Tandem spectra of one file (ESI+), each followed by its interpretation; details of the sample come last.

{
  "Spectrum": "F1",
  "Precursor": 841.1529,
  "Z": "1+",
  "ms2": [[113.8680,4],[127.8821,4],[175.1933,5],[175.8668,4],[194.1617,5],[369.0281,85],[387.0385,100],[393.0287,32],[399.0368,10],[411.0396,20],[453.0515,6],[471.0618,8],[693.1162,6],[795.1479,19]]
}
Unknown. Elutes at 2.5 min.

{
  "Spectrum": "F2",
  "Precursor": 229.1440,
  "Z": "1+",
  "ms2": [[81.0702,7,"C6H9+"],[83.0857,5,"C6H11+"],[85.0651,2],[91.0544,5,"C7H7+"],[93.0700,3],[95.0857,7,"C7H11+"],[103.0392,3],[109.1013,100,"C8H13+"],[111.0806,5,"C7H11O+"],[119.0857,10,"C9H11+"],[137.0962,6,"C9H13O+ (C3H8O3 lost)"],[155.1069,12,"C9H15O2+ (C3H6O2 lost)"],[173.1176,32,"C9H17O3+ (C3H4O lost)"],[229.1438,48,"precursor"]]
}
Likely formula C12H20O4 ([M+H]+, ion C12H21O4+). Estimated probability 0.92. Elutes at 2.6 min.

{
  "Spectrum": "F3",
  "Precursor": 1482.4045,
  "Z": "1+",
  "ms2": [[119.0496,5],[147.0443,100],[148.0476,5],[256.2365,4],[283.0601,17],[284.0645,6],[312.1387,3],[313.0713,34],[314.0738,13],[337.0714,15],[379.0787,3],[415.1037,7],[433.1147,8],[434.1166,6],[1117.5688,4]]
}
Unknown. Elutes at 2.7 min.

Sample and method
Species: Cucumis melo
Instrument: Q Exactive
Material: leaf 4
Treatment: Bacillus FZB42
Project: bacterized plants
